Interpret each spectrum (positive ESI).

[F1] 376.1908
strong (>30%): 233.129 [C13H17N2O2+] 70.065 [C4H8N+]
medium (5-30%): 116.071 [C5H10NO2+] 136.076 [C8H10NO+] 234.132 235.144 [C13H19N2O2+] 279.134 [C14H19N2O4+] 86.096 [C5H12N+] 261.123 [C14H17N2O3+]
weak (<5%): 72.081 [C4H10N+] 71.068 211.109 280.138 262.108
Annotation: Likely formula C19H25N3O5 ([M+H]+, ion C19H26N3O5+). RT = 10.4 min.
Candidates for C19H25N3O5 [M+H]+, with the chance of each: Pro-Tyr-Pro, O=C(NC(Cc1ccc(O)cc1)C(=O)N1CCCC1C(=O)O)C1CCCN1: 46%; Tyr-Pro-Pro, NC(Cc1ccc(O)cc1)C(=O)N1CCCC1C(=O)N1CCCC1C(=O)O: 6%; not listed: 48%

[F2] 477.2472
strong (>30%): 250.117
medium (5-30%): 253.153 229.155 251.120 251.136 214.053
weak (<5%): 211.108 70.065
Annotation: No confident match or formula. RT = 10.4 min

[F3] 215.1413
strong (>30%): 86.096 [C5H12N+] 169.134 [C9H17N2O+]
medium (5-30%): 74.060 [C3H8NO+] 141.103 [C7H13N2O+] 85.040 [C3H5N2O+] 113.071 [C5H9N2O+] 141.139 [C8H17N2+] 69.070 [C5H9+] 72.081 [C4H10N+] 197.129 [C10H17N2O2+] 101.071 [C4H9N2O+] 84.044 [C4H6NO+] 114.091 [C6H12NO+] 113.107 [C6H13N2+] 141.066 [C6H9N2O2+] 126.128 [C8H16N+] 87.100 70.065 [C4H8N+] 58.065 [C3H8N+]
weak (<5%): 187.145 [C9H19N2O2+] 56.049 [C3H6N+] 170.137
Annotation: Likely formula C10H18N2O3 ([M+H]+, ion C10H19N2O3+). RT = 10.6 min

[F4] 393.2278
strong (>30%): 309.181 [C16H25N2O4+] 216.123 [C10H18NO4+]
medium (5-30%): 339.192 [C17H27N2O5+] 310.185 72.081 [C4H10N+] 210.113 [C11H16NO3+] 198.113 [C10H16NO3+] 150.092 [C9H12NO+] 357.203 [C17H29N2O6+] 182.118 [C10H16NO2+] 231.171 [C11H23N2O3+] 263.176 [C15H23N2O2+] 258.134 [C12H20NO5+] 291.171 [C16H23N2O3+] 180.102 [C10H14NO2+] 217.127 321.182 [C17H25N2O4+] 340.196 311.196 [C16H27N2O4+]
weak (<5%): 240.123 276.144 [C12H22NO6+] 212.128 [C11H18NO3+]
Annotation: Likely formula C17H32N2O8 ([M+H]+, ion C17H33N2O8+). RT = 10.6 min

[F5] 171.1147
strong (>30%): 72.081 [C4H10N+] 98.097 [C6H12N+]
medium (5-30%): 72.044 [C3H6NO+] 100.076 [C5H10NO+] 126.091 [C7H12NO+]
weak (<5%): 73.084 81.070 [C6H9+] 70.065 99.100 128.059 143.118
Annotation: The ion is C8H15N2O2+. RT = 10.7 min

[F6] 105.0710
strong (>30%): 79.054 [C6H7+] 77.039 [C6H5+] 105.070 [C8H9+ (precursor)] 103.054
medium (5-30%): 95.049 78.042
weak (<5%): 80.058 56.964 81.033
Annotation: The ion is C8H9+. RT = 10.7 min

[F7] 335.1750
strong (>30%): 152.107 [C9H14NO+] 244.129 [C10H18N3O4+] 70.065 [C4H8N+] 72.081 [C4H10N+] 233.129 [C13H17N2O2+] 110.071 [C5H8N3+]
medium (5-30%): 143.118 [C7H15N2O+] 156.077 [C6H10N3O2+] 147.077 [C5H11N2O3+] 227.103 [C10H15N2O4+] 96.045 [C5H6NO+] 84.044 [C4H6NO+] 130.050 [C5H8NO3+] 176.082 [C9H10N3O+] 261.124 [C14H17N2O3+] 189.074 244.097 [C14H14NO3+] 153.111 187.144 [C9H19N2O2+] 188.070 [C11H10NO2+] 180.103 [C10H14NO2+] 335.172 [C16H23N4O4+ (precursor)]
Annotation: Best ion formula, uncertain: C16H23N4O4+. RT = 10.9 min

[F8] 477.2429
strong (>30%): 229.155 [C11H21N2O3+] 214.054 [C9H12NO3S+]
medium (5-30%): 70.065 [C4H8N+] 150.055 [C8H8NO2+] 151.063 [C8H9NO2+•] 230.158 249.091 168.066 [C8H10NO3+] 157.098 [C7H13N2O2+] 188.071 [C11H10NO2+]
weak (<5%): 250.117 74.060 [C3H8NO+] 247.108 [C13H15N2O3+] 215.057 69.034 185.093 124.040 259.109 369.213
Annotation: The ion is C20H37N4O7S+. Likely class: Polypeptides. RT = 10.9 min

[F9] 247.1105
strong (>30%): 201.103 [C12H13N2O+] 158.060 [C10H8NO+]
medium (5-30%): 130.065 [C9H8N+] 202.106 247.108 [C13H15N2O3+ (precursor)] 102.055 [C4H8NO2+] 160.076 [C10H10NO+] 159.064 70.065 [C4H8N+]
weak (<5%): 175.087 [C10H11N2O+] 132.045 [C8H6NO+] 114.055 [C5H8NO2+] 146.060 204.066 184.076 186.055 68.049 84.044 132.081 202.087 176.071
Annotation: Likely formula C13H14N2O3 ([M+H]+, ion C13H15N2O3+). RT = 10.9 min.
Candidates for C13H14N2O3 [M+H]+, with the chance of each: CC1NC(C(=O)O)CC12C(=O)Nc1ccccc12 (in silico): 10%; CC1NC(C)C2(OC1=O)C(=O)Nc1ccccc12 (in silico): 3%; not listed: 87%

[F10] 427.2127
strong (>30%): 343.166 [C19H23N2O4+] 264.123 [C14H18NO4+] 198.092 [C13H12NO+]
medium (5-30%): 120.081 [C8H10N+] 344.170 391.188 [C20H27N2O6+] 211.145 [C11H19N2O2+] 373.176 [C20H25N2O5+] 230.118 [C14H16NO2+] 297.161 [C18H21N2O2+] 196.097 [C10H14NO3+] 265.155 [C14H21N2O3+] 246.114 [C14H16NO3+] 70.065 [C4H8N+] 389.172 183.150 [C10H19N2O+] 228.102 [C14H14NO2+] 188.071 [C11H10NO2+] 86.097 [C5H12N+] 330.203 197.129 [C10H17N2O2+] 202.086 [C12H12NO2+]
Annotation: Likely formula C20H30N2O8 ([M+H]+, ion C20H31N2O8+). RT = 10.9 min.
Candidates for C20H30N2O8 [M+H]+, with the chance of each: CC(C)C(NC(=O)C(Cc1ccccc1)NCC(=O)C(O)C(O)C(O)CO)C(=O)O (in silico): 13%; not listed: 87%

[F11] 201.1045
strong (>30%): 146.060 [C9H8NO+] 118.065 [C8H8N+] 86.097 188.071 144.081 [C10H10N+]
medium (5-30%): 132.081 [C9H10N+] 130.065 [C9H8N+] 109.029 158.060 [C10H8NO+] 91.054 [C7H7+] 114.972 159.092 [C10H11N2+] 143.073 [C10H9N+•] 84.960 115.055 [C9H7+] 70.065 [C4H8N+] 170.059 142.065 [C10H8N+] 60.044 [C2H6NO+] 106.992 126.091 81.033 [C5H5O+]
Annotation: Best ion formula, uncertain: C12H13N2O+. RT = 10.9 min

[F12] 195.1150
strong (>30%): 70.065 [C4H8N+] 98.060 [C5H8NO+] 195.113 [C10H15N2O2+ (precursor)]
medium (5-30%): 71.068
weak (<5%): 99.064
Annotation: The ion is C10H15N2O2+. RT = 11.0 min

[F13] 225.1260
strong (>30%): 86.096 [C5H12N+] 84.045 [C4H6NO+] 120.081 [C8H10N+]
medium (5-30%): 70.065 [C4H8N+] 197.129 [C10H17N2O2+] 69.070 [C5H9+] 129.066 [C5H9N2O2+] 141.102 [C7H13N2O+] 121.085 87.099
weak (<5%): 109.028 [C6H5O2+] 85.040 [C3H5N2O+] 211.108 [C10H15N2O3+] 113.107 [C6H13N2+] 113.036 195.113 81.034 223.147 136.075 165.054 101.071
Annotation: The ion is C11H17N2O3+. RT = 11.1 min

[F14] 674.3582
strong (>30%): 244.130 [C10H18N3O4+]
medium (5-30%): 245.133 504.246 [C24H34N5O7+] 233.129 [C13H17N2O2+] 261.124 [C14H17N2O3+]
weak (<5%): 268.166 [C13H22N3O3+] 407.193 505.249 70.065 227.103
Annotation: Likely formula C32H47N7O9 ([M+H]+, ion C32H48N7O9+). RT = 11.2 min.
Candidates for C32H47N7O9 [M+H]+, with the chance of each: CC(N)C(=O)NC(C(=O)N1CCCC1C(=O)NC(Cc1ccc(O)cc1)C(=O)N1CCCC1C(=O)NC(CCC(N)=O)C(=O)O)C(C)C: 51%; not listed: 49%

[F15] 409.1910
strong (>30%): 188.071 [C11H10NO2+]
medium (5-30%): 189.074 205.098 [C11H13N2O2+] 146.060 [C9H8NO+]
weak (<5%): 323.197 230.139 159.092
Annotation: The ion is C22H25N4O4+. RT = 11.3 min.
Candidates for C11H12N2O2 [2M+H]+, with the chance of each: Tryptophan, NC(Cc1c[nH]c2ccccc12)C(=O)O: 30%; not listed: 70%

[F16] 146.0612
strong (>30%): 118.065 [C8H8N+] 91.054 [C7H7+] 144.081
medium (5-30%): 117.057 [C8H7N+•] 117.070 143.073 119.068 115.054 92.058
weak (<5%): 86.096 128.050 146.060 [C9H8NO+ (precursor)]
Annotation: The ion is C9H8NO+. RT = 11.3 min

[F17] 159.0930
strong (>30%): 132.081 [C9H10N+] 130.065 [C9H8N+] 117.057 [C8H7N+•] 115.054 [C9H7+] 142.065 [C10H8N+]
medium (5-30%): 159.092 [C10H11N2+ (precursor)] 131.069 133.085 118.064 [C8H8N+] 157.076 116.050 [C8H6N+] 143.070
weak (<5%): 116.057 105.070 [C8H9+] 144.081 91.054 140.050 103.055 93.057
Annotation: Likely formula C10H10N2 ([M+H]+, ion C10H11N2+). RT = 11.3 min.
Candidates for C10H10N2 [M+H]+, with the chance of each: 1,2,3,4-tetrahydropyrrolo[2,3-b]indole, c1ccc2c3c([nH]c2c1)NCC3: 29%; 4-(1H-pyridin-4-ylidene)-1H-pyridine, C1=CC(=C2C=CNC=C2)C=CN1: 7%; 3-(aziridin-2-yl)-1H-indole, c1ccc2c(C3CN3)c[nH]c2c1: 5%; 1,2,3,4-tetrahydropyrrolo[3,4-b]indole, c1ccc2c3c([nH]c2c1)CNC3: 5%; 2-(1H-indol-3-yl)ethanimine, N=CCc1c[nH]c2ccccc12: 4%; not listed: 50%

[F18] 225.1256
strong (>30%): 86.096 [C5H12N+] 84.044 [C4H6NO+]
medium (5-30%): 197.129 [C10H17N2O2+] 70.065 [C4H8N+] 141.103 [C7H13N2O+] 85.048
weak (<5%): 87.100 110.071 113.107 69.069 211.108 169.134 113.072 113.035
Annotation: The ion is C11H17N2O3+. RT = 11.4 min

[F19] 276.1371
strong (>30%): 120.081 [C8H10N+] 231.113 [C13H15N2O2+]
medium (5-30%): 84.044 [C4H6NO+] 186.092 [C12H12NO+] 121.084 259.108 [C14H15N2O3+] 232.116
weak (<5%): 203.118 187.095
Annotation: The ion is C14H18N3O3+. Likely class: Carboxylic acids and derivatives. RT = 11.5 min.
Candidates for C14H17N3O3 [M+H]+, with the chance of each: Cyclo(S-Phe-S-Gln), NC(=O)CCC1NC(=O)C(Cc2ccccc2)NC1=O: 30%; not listed: 70%

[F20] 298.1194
strong (>30%): 86.096 [C5H12N+] 298.116 [C14H17N3NaO3+ (precursor)]
medium (5-30%): 136.076 [C8H10NO+] 87.100 116.070 [C5H10NO2+] 70.065 [C4H8N+] 231.114 [C13H15N2O2+]
weak (<5%): 120.082 137.080 165.055 [C9H9O3+] 110.071 182.082 91.054 155.081 227.118 202.108 84.080 216.124 72.080 194.116 157.133
Annotation: The ion is C14H17N3NaO3+. This ion alone may not settle the call. RT = 11.5 min

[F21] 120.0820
strong (>30%): 103.054 [C8H7+] 120.081 [C8H10N+ (precursor)]
medium (5-30%): 105.045 91.054 [C7H7+] 77.039 [C6H5+] 93.070 [C7H9+] 104.058
weak (<5%): 95.049 118.065 102.046
Annotation: The ion is C8H10N+. RT = 11.7 min

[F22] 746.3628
strong (>30%): 244.166 [C11H22N3O3+] 682.356 [C34H48N7O8+] 746.355 [C35H52N7O9S+ (precursor)] 217.134 [C13H17N2O+]
medium (5-30%): 683.361 226.155 [C11H20N3O2+] 488.288 475.202 245.169 356.128 259.075 344.182 320.161 245.129 [C14H17N2O2+] 503.198 350.172 489.291 684.362 328.134 218.137
weak (<5%): 70.065 411.203
Annotation: Likely formula C35H51N7O9S ([M+H]+, ion C35H52N7O9S+). RT = 11.7 min.
Candidates for C35H51N7O9S [M+H]+, with the chance of each: CS(=O)CCC(NC(=O)C1CCC(=O)N1)C(=O)N1CCCC1C(=O)NC(Cc1ccccc1)C(=O)N1CCCC1C(=O)NC(CCCCN)C(=O)O (in silico): 20%; not listed: 80%

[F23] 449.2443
strong (>30%): 279.134 [C14H19N2O4+] 70.065 [C4H8N+]
medium (5-30%): 280.138 143.119 [C7H15N2O+]
weak (<5%): 72.080 [C4H10N+] 233.129 [C13H17N2O2+] 71.068 182.082
Annotation: Likely formula C22H32N4O6 ([M+H]+, ion C22H33N4O6+). Likely class: Polypeptides. RT = 11.8 min

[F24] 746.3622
strong (>30%): 682.357 [C34H48N7O8+] 746.355 [C35H52N7O9S+ (precursor)] 244.166 [C11H22N3O3+] 683.360 217.134 [C13H17N2O+]
medium (5-30%): 488.287 226.155 [C11H20N3O2+] 475.201 245.169 356.128 684.362 503.196 [C24H31N4O6S+] 489.291 259.075 245.129 [C14H17N2O2+] 218.137 328.133
weak (<5%): 476.205 411.203 292.130 70.065 391.235
Annotation: Likely formula C35H51N7O9S ([M+H]+, ion C35H52N7O9S+). Likely class: Polypeptides. RT = 12.1 min.
Candidates for C35H51N7O9S [M+H]+, with the chance of each: CS(=O)CCC(NC(=O)C1CCC(=O)N1)C(=O)N1CCCC1C(=O)NC(Cc1ccccc1)C(=O)N1CCCC1C(=O)NC(CCCCN)C(=O)O (in silico): 20%; not listed: 80%

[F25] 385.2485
strong (>30%): 215.139 [C10H19N2O3+] 70.065 [C4H8N+]
medium (5-30%): 272.161 [C12H22N3O4+] 155.082 [C7H11N2O2+] 127.087 [C6H11N2O+] 216.143 86.096 [C5H12N+]
weak (<5%): 226.155 273.164 255.135 169.134 254.151 143.118
Annotation: Likely formula C18H32N4O5 ([M+H]+, ion C18H33N4O5+). Likely class: Polypeptides. RT = 12.2 min.
Candidates for C18H32N4O5 [M+H]+, with the chance of each: CC(C)CC(N)C(=O)NCC(=O)N1CCCC1C(=O)NC(C(=O)O)C(C)C (in silico): 6%; CCC(C)C(N)C(=O)NCC(=O)N1CCCC1C(=O)NC(C(=O)O)C(C)C (in silico): 4%; not listed: 90%

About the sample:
MS platform: maXis
Preparation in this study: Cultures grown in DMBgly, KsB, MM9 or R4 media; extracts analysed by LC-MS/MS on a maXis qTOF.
Medium: MM9
Run type: medium control
Study: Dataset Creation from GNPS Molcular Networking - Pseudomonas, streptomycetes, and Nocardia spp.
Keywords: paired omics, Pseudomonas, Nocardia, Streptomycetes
